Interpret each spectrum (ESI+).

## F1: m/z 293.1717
293.175=100 "C17H25O4+ precursor"; 209.118=57 "C12H17O3+ (C5H8O lost)"; 181.050=50 "C9H9O4+"
57.070=50 "C4H9+"; 237.113=37 "C13H17O4+ (C4H8 lost)"; 111.045=21 "C6H7O2+"
191.106=20 "C12H15O2+"; 153.056=14 "C8H9O3+"; 135.043=13 "C8H7O2+"
69.070=13 "C5H9+"; 137.023=12 "C7H5O3+"; 195.101=11 "C11H15O3+ (C6H10O lost)"
219.104=11; 139.040=11 "C7H7O3+"; 181.130=10
211.124=10; 210.122=10; 120.080=10
109.099=8; 112.046=8; 159.080=7 "C11H11O+"
238.117=7; 101.024=6 "C4H5O3+"; 85.029=6 "C4H5O2+"
83.050=6 "C5H7O+"; 125.059=6 "C7H9O2+"; 277.178=6
163.041=5; 251.129=5 "C14H19O4+ (C3H6 lost)"; 149.096=5 "C10H13O+"
182.054=5; 55.054=5 "C4H7+"; 214.918=5
187.146=5; 173.097=4 "C12H13O+"; 191.005=4
-> Formula only (level 4): C17H24O4, [M+H]+. It comes off at 10.7 min.

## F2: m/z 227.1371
86.060=100 "C4H8NO+"; 227.140=54 "C11H19N2O3+ precursor"; 86.097=49 "C5H12N+"
114.055=23 "C5H8NO2+"; 114.092=18 "C6H12NO+"; 136.113=16 "C9H14N+ (C2H5NO3 lost)"
199.145=16 "C10H19N2O2+ (CO lost)"; 68.050=12 "C4H6N+"; 72.045=8 "C3H6NO+"
153.138=6 "C9H17N2+ (C2H2O3 lost)"; 87.063=5; 143.082=5 "C6H11N2O2+ (C5H8O lost)"
170.069=4; 87.099=4; 80.049=3 "C5H6N+"
181.134=3 "C10H17N2O+ (CH2O2 lost)"; 58.065=3 "C3H8N+"; 200.147=2
137.115=2; 171.150=2 "C9H19N2O+ (C2O2 lost)"
-> Level 2: cyclo(L-Leu-L-4-Hyp) | C11H18N2O3 | [M+H]+ | CC(C)CC1NC(=O)C2CC(O)CN2C1=O Isomers are not excluded. It comes off at 10.8 min.

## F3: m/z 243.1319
100.040=100 "C4H6NO2+"; 201.125=77 "C9H17N2O3+ (C2H2O lost)"; 84.081=61 "C5H10N+"
112.039=35 "C5H6NO2+"; 165.103=22 "C9H13N2O+ (C2H6O3 lost)"; 84.044=17 "C4H6NO+"
137.108=17 "C8H13N2+"; 154.087=16 "C8H12NO2+ (C3H7NO2 lost)"; 86.096=15 "C5H12N+"
138.092=14 "C8H12NO+"; 140.070=10 "C7H10NO2+"; 202.127=9
67.054=8 "C5H7+"; 168.102=7 "C9H14NO2+ (C2H5NO2 lost)"; 122.097=7 "C8H12N+"
72.044=7 "C3H6NO+"; 85.084=6; 101.043=6
120.081=6 "C8H10N+"; 56.049=5 "C3H6N+"; 166.106=4
69.070=4 "C5H9+"; 102.091=4; 148.076=3
82.066=3; 155.090=2; 113.043=2
98.071=2; 139.096=2
-> C11H19N2O4+; most likely C11H18N2O4 as [M+H]+. No structure assigned. Confidence 0.98. It comes off at 10.8 min.
Ranked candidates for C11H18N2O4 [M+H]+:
- 15% UNII-73HDP58ZFK, CC(=O)N(O)CCCCCN1C(=O)CCC1=O
- 85% something else

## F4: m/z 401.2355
201.124=100 "C9H17N2O3+"; 84.081=53 "C5H10N+"; 102.091=48 "C5H12NO+"
100.039=22 "C4H6NO2+"; 183.114=18 "C9H15N2O2+"; 165.103=18 "C9H13N2O+"
154.087=16 "C8H12NO2+"; 401.239=12 "C18H33N4O6+ precursor"; 202.127=11
138.092=9 "C8H12NO+"; 283.129=9 "C13H19N2O5+"; 85.086=7
166.087=6 "C9H12NO2+"; 184.098=6 "C9H14NO3+"; 168.102=5 "C9H14NO2+"
166.105=5; 122.097=5 "C8H12N+"; 103.095=4
155.090=4; 184.112=3; 140.069=3
67.054=3; 137.107=3; 101.042=2
112.038=2
-> The ion is C18H33N4O6+. Confidence 1.00. It comes off at 10.9 min.

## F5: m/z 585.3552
585.360=100 "C27H49N6O8+ precursor"; 385.245=64 "C18H33N4O5+"; 201.124=35 "C9H17N2O3+"
267.133=27; 386.247=27; 168.103=25 "C9H14NO2+"
84.080=20; 185.129=19 "C9H17N2O2+"; 183.113=18 "C9H15N2O2+"
524.187=7; 102.090=6; 567.341=5
285.146=5; 545.176=5; 268.144=5
367.231=5 "C13H31N6O6+"; 304.239=5; 140.073=4
186.114=4; 186.130=4; 401.238=4 "C13H33N6O8+"
485.258=4; 539.157=4; 85.085=4
426.329=4; 316.043=4; 167.118=4 "C9H15N2O+"
319.231=4; 119.116=4; 112.038=3
350.224=3; 187.109=3; 500.927=3
567.190=3; 528.214=3; 437.109=3
-> Formula C27H48N6O8, ion [M+H]+. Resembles dehydroxynocardamine (C1(=O)CCC(=O)N(O)CCCCCNC(=O)CCC(=O)N(O)CCCCCNC(=O)CCC(=O)NCCCCCN1) but not peak for peak; possibly an isomer. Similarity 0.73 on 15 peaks. It comes off at 11.4 min.

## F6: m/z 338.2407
138.128=100 "C9H16N+"; 201.124=37 "C9H17N2O3+"; 239.213=32 "C14H27N2O+ (C4H5NO2 lost)"
338.243=22 "C18H32N3O3+ precursor"; 84.080=21 "C5H10N+"; 102.091=19 "C5H12NO+"
280.099=15; 139.131=12; 220.134=10 "C13H18NO2+"
100.040=9 "C4H6NO2+"; 299.073=8; 210.150=6 "C12H20NO2+"
86.095=5; 122.096=5 "C8H12N+"; 263.070=4
300.091=3; 297.051=3; 168.103=3
320.234=3; 281.082=3; 85.085=3
179.154=3; 174.126=3; 240.215=3
202.121=3; 169.169=3; 165.103=2
261.124=2; 100.076=2; 96.080=2
211.028=2; 214.918=2; 256.058=2
110.095=2; 154.088=2; 295.087=2
-> Level 4: C18H31N3O3 | [M+H]+. It comes off at 11.4 min.

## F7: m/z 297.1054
136.040=100 "C7H6NO2+"; 164.035=34 "C8H6NO3+"; 134.081=11 "C5H12NO3+"
116.070=10 "C5H10NO2+"; 165.038=8; 251.103=7 "C12H15N2O4+ (CH2O2 lost)"
137.043=6; 56.049=6; 74.060=3 "C3H8NO+"
84.044=3; 146.025=3; 108.045=3 "C6H6NO+"
117.075=2
-> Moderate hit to methyl 2-[(3-formamido-2-hydroxybenzoyl)amino]-3-hydroxybutanoate, COC(=O)C(NC(=O)c1cccc(NC=O)c1O)C(C)O; C13H16N2O6 as [M+H]+. The formula is firmer than the structure. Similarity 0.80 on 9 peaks. It comes off at 13.1 min.

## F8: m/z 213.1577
72.081=100 "C4H10N+"; 86.096=29 "C5H12N+"; 140.143=18 "C9H18N+ (C2H3NO2 lost)"
168.137=16; 131.931=13; 90.904=11
55.054=10 "C4H7+"; 199.120=10; 132.906=9
100.075=9 "C5H10NO+"; 114.093=8; 93.068=7
211.024=7; 84.959=7; 113.939=6
140.086=6; 87.102=5; 156.081=5
89.930=5; 131.975=5; 77.039=4 "C6H5+"
141.970=4; 116.980=4; 213.158=4 "C11H21N2O2+ precursor"
130.957=3; 94.064=3; 128.069=3
133.924=3; 78.983=3; 198.048=3
104.051=2; 142.077=2; 172.119=2
-> The ion is C11H21N2O2+. Confidence 0.99. It comes off at 13.4 min.

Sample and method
Source: Streptomyces sp.
Sample: material: culture broth; strain: CBMAI 2043
Project: Endophytic Streptomyces sp. CBMAI 2043
